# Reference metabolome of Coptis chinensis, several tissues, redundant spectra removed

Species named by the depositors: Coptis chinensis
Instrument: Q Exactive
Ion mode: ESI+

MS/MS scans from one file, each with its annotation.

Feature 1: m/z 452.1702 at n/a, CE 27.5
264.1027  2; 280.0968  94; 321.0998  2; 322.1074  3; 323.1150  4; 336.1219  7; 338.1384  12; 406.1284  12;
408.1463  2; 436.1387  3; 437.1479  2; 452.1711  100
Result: Peaks explained: 406.1284 C23H20NO6+, 338.1384 C20H20NO4+, 336.1219 C20H18NO4+, 280.0968 C17H14NO3+. Best ion formula, uncertain: C25H26NO7+.

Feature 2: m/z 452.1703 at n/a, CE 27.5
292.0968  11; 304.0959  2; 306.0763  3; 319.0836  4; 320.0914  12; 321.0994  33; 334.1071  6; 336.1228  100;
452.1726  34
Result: Assigned ions: 336.1228 C20H18NO4+, 334.1071 C20H16NO4+, 320.0914 C19H14NO4+, 292.0968 C18H14NO3+. C25H26NO7+; most likely C25H26NO7 as [M]+. No structure assigned.

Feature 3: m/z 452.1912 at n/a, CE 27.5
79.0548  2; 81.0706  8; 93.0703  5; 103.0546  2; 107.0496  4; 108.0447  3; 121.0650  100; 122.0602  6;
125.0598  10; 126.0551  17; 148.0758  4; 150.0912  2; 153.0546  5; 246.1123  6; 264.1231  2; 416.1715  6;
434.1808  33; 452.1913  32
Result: Fragment formulas: 434.1808 C22H28NO8+, 126.0551 C6H8NO2+, 121.0650 C8H9O+. Best ion formula, uncertain: C22H30NO9+.

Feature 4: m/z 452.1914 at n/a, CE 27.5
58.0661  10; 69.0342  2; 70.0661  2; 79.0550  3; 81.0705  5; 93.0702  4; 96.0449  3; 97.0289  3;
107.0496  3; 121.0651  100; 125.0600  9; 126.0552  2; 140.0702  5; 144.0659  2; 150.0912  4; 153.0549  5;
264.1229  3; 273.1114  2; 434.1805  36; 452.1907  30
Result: Main product ions: 434.1805 C22H28NO8+, 121.0651 C8H9O+, 58.0661 C3H8N+. Best ion formula, uncertain: C22H30NO9+.

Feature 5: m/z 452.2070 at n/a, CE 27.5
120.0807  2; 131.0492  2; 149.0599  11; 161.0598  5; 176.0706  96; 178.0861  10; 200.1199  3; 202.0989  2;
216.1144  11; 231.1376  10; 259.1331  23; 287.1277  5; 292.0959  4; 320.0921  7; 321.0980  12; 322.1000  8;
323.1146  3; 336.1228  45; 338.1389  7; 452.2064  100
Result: Peaks explained: 336.1228 C20H18NO4+, 259.1331 C16H19O3+, 176.0706 C10H10NO2+. Best formula C26H29NO6 as [M+H]+; not identified further.

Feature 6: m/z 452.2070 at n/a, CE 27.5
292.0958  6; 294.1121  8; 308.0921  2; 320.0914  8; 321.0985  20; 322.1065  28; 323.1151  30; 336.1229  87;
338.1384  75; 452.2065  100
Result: Assigned ions: 338.1384 C20H20NO4+, 336.1229 C20H18NO4+, 322.1065 C19H16NO4+, 294.1121 C18H16NO3+. The ion is C26H30NO6+.

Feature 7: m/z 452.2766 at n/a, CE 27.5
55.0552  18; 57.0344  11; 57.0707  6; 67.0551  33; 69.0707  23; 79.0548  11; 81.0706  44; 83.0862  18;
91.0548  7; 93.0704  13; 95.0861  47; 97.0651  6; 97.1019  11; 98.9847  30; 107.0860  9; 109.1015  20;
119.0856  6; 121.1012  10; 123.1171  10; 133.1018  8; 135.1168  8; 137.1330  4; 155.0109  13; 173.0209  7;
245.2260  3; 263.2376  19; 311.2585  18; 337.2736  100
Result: Fragments: 109.1015 C8H13+, 98.9847 H4O4P+, 95.0861 C7H11+, 81.0706 C6H9+, 69.0707 C5H9+, 67.0551 C5H7+. The ion is C21H43NO7P+. Class: Glycerophospholipids.

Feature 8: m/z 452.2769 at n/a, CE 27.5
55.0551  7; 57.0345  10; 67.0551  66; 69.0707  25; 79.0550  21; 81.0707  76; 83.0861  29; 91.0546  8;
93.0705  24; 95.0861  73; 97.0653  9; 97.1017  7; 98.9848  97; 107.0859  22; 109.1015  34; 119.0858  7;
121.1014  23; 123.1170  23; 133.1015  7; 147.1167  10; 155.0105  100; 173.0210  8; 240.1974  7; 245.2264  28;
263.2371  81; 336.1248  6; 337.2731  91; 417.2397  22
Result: Fragment formulas: 263.2371 C18H31O+, 155.0105 C3H8O5P+, 98.9848 H4O4P+, 81.0707 C6H9+. The ion is C21H43NO7P+. Class: Glycerophospholipids.

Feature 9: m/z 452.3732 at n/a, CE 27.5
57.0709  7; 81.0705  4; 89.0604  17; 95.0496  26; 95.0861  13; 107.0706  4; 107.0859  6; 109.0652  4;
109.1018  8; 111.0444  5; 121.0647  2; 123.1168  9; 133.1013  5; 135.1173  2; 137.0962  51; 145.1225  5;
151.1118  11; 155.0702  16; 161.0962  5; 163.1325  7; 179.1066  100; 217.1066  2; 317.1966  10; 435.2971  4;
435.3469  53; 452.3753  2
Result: Assigned ions: 435.3469 C27H47O4+, 179.1066 C11H15O2+, 155.0702 C8H11O3+, 137.0962 C9H13O+, 95.0861 C7H11+, 95.0496 C6H7O+. Best ion formula, uncertain: C27H50NO4+.

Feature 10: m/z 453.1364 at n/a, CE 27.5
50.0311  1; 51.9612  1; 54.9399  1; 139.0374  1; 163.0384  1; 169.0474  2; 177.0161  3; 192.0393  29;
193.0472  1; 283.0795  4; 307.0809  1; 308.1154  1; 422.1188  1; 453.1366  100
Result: Assigned ions: 283.0795 C11H16NaO7+, 177.0161 C7H6NaO4+, 169.0474 C6H10NaO4+. C19H26NaO11+; most likely C19H26O11 as [M+Na]+. No structure assigned.

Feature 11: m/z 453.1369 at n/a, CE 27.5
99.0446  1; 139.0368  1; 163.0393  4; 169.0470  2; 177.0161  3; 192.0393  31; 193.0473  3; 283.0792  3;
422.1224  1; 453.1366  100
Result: Fragment formulas: 193.0473 C8H10NaO4+, 177.0161 C7H6NaO4+, 163.0393 C9H7O3+. C19H26NaO11+; most likely C19H26O11 as [M+Na]+. No structure assigned.

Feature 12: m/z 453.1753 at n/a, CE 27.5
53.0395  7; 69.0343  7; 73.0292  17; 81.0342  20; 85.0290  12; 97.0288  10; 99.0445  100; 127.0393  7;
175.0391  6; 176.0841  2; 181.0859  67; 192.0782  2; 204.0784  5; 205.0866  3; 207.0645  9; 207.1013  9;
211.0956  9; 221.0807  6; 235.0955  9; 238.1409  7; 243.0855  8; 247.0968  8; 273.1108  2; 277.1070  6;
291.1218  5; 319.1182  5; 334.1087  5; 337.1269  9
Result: Fragments: 181.0859 C10H13O3+, 99.0445 C5H7O2+. The ion is C22H29O10+.

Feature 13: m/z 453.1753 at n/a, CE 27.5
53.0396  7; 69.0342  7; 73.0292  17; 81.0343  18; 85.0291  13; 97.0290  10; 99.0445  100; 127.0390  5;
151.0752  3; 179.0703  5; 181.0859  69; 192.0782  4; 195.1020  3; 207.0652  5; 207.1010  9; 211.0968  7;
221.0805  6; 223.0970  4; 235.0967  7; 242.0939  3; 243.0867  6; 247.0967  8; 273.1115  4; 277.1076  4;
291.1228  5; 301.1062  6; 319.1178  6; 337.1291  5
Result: Assigned ions: 181.0859 C10H13O3+, 99.0445 C5H7O2+, 81.0343 C5H5O+, 73.0292 C3H5O2+. The ion is C22H29O10+.

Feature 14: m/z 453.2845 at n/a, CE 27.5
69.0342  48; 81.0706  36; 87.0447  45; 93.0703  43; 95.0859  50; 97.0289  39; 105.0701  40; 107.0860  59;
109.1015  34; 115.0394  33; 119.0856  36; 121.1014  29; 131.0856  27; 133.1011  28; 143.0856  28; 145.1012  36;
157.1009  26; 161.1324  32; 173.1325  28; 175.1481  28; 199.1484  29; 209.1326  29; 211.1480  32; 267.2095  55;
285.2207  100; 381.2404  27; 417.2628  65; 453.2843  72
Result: Fragments: 417.2628 C25H37O5+, 285.2207 C20H29O+, 107.0860 C8H11+. The ion is C25H41O7+.

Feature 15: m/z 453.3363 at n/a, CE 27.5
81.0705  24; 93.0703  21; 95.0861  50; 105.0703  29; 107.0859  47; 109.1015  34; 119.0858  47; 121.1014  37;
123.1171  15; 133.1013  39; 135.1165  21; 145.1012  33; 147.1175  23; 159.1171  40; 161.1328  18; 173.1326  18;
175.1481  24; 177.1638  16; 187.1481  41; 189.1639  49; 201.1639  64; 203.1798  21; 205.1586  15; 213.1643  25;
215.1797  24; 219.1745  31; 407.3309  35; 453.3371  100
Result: The ion is C30H45O3+. Class: Prenol lipids.

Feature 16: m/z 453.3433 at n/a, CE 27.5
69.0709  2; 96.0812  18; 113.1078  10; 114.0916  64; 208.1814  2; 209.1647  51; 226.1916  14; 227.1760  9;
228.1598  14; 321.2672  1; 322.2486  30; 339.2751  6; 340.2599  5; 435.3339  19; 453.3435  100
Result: Fragment formulas: 322.2486 C18H32N3O2+, 209.1647 C12H21N2O+, 114.0916 C6H12NO+. The ion is C24H45N4O4+. Class: Lactams.

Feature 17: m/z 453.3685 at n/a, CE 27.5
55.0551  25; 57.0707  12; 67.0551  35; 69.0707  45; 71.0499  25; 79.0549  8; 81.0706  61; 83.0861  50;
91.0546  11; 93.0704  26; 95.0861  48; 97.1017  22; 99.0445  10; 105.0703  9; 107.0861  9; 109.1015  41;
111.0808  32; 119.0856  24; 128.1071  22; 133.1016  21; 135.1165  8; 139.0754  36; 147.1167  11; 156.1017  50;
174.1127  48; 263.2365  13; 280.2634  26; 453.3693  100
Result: Peaks explained: 156.1017 C8H14NO2+, 83.0861 C6H11+, 81.0706 C6H9+. Level 4: C26H49N2O4+.

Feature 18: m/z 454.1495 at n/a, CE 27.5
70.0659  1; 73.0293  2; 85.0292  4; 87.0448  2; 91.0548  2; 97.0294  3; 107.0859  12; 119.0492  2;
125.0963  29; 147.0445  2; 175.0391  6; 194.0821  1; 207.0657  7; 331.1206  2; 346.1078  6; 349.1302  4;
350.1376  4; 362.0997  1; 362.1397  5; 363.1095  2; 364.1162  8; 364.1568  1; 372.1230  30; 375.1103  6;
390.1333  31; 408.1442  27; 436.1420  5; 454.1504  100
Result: Peaks explained: 390.1333 C23H20NO5+, 372.1230 C23H18NO4+. The ion is C24H24NO8+.

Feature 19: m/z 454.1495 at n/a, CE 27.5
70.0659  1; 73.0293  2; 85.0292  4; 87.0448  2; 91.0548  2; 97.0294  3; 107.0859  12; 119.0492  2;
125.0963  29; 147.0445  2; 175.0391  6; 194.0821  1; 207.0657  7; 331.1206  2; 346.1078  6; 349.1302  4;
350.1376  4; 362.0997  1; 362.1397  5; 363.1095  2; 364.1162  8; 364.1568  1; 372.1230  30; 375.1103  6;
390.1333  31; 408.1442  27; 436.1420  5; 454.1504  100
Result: Assigned ions: 390.1333 C23H20NO5+, 372.1230 C23H18NO4+, 125.0963 C8H13O+. The ion is C24H24NO8+.

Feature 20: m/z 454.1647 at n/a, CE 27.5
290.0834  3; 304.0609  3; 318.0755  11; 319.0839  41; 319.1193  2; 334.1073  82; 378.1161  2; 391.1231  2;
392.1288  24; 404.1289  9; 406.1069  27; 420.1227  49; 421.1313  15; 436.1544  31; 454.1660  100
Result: Main product ions: 420.1227 C27H18NO4+, 334.1073 C20H16NO4+. Best ion formula, uncertain: C28H24NO5+.

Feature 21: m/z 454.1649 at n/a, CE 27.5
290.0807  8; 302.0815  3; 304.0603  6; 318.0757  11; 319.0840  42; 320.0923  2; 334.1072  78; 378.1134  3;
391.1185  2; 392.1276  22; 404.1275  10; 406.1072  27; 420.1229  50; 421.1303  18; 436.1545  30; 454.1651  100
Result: Fragments: 436.1545 C28H22NO4+, 420.1229 C27H18NO4+, 406.1072 C26H16NO4+, 334.1072 C20H16NO4+. Best ion formula, uncertain: C28H24NO5+.

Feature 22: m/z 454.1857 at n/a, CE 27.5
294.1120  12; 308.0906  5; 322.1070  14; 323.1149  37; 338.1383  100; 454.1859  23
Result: Assigned ions: 338.1383 C20H20NO4+, 322.1070 C19H16NO4+, 294.1120 C18H16NO3+. Formula only (level 4): C25H27NO7, [M+H]+.
